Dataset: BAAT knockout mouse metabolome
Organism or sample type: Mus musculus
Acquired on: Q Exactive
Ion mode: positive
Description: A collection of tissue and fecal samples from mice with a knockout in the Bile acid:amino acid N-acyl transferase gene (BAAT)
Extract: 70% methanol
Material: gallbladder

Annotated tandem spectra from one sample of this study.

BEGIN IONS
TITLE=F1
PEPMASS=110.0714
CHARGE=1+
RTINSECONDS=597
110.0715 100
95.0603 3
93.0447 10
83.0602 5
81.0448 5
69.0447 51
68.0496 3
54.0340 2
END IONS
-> The ion is C5H8N3+. Estimated probability 1.00.
Peaks:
  110.0715 precursor
  93.0447 C5H5N2+ (NH3 lost)
  83.0602 C4H7N2+ (HCN lost)
  81.0448 C4H5N2+ (CH3N lost)
  69.0447 C3H5N2+ (C2H3N lost)
  68.0496 C4H6N+ (CH2N2 lost)
  54.0340 C3H4N+ (C2H4N2 lost)

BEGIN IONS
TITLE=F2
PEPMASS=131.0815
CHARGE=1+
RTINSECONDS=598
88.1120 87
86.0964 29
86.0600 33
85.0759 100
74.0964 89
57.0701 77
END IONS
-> C5H11N2O2+; most likely C5H10N2O2 as [M+H]+. No structure assigned. Likely class: Carboxylic acids and derivatives. Estimated probability 0.90.
Peaks:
  86.0600 C4H8NO+ (CH3NO lost)
  85.0759 C4H9N2+ (CH2O2 lost)
  57.0701 C4H9+ (CH2N2O2 lost)

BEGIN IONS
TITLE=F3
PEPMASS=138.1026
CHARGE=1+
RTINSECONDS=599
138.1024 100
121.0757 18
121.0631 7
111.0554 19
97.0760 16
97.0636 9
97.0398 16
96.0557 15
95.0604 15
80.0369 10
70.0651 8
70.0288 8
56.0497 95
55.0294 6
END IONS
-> C7H12N3+; most likely C7H11N3 as [M+H]+. No structure assigned. Estimated probability 0.71.
Peaks:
  138.1024 precursor
  121.0757 C7H9N2+ (NH3 lost)
  97.0760 C5H9N2+ (C2H3N lost)
  96.0557 C4H6N3+ (C3H6 lost)
  95.0604 C5H7N2+ (C2H5N lost)
  80.0369 C4H4N2+•
  70.0651 C4H8N+ (C3H4N2 lost)
  56.0497 C3H6N+ (C4H6N2 lost)
  55.0294 C2H3N2+ (C5H9N lost)

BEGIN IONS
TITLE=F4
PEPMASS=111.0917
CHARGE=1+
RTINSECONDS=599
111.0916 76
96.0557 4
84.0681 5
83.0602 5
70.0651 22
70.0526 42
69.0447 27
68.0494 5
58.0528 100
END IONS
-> The ion is C6H11N2+. Estimated probability 1.00.
Peaks:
  111.0916 precursor
  83.0602 C4H7N2+ (C2H4 lost)
  70.0651 C4H8N+ (C2H3N lost)
  69.0447 C3H5N2+ (C3H6 lost)
  68.0494 C4H6N+ (C2H5N lost)

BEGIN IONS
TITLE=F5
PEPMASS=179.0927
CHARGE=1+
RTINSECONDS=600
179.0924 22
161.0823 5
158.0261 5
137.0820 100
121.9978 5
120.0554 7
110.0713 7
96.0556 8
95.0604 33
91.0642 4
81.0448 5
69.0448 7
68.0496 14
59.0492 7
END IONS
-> The ion is C8H11N4O+. Estimated probability 1.00.
Peaks:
  179.0924 precursor
  161.0823 C8H9N4+ (H2O lost)
  137.0820 C6H9N4+ (C2H2O lost)
  120.0554 C6H6N3+ (C2H5NO lost)
  110.0713 C5H8N3+ (C3H3NO lost)
  96.0556 C4H6N3+ (C4H5NO lost)
  95.0604 C5H7N2+ (C3H4N2O lost)
  81.0448 C4H5N2+ (C4H6N2O lost)
  69.0448 C3H5N2+
  68.0496 C4H6N+
  59.0492 C3H7O+
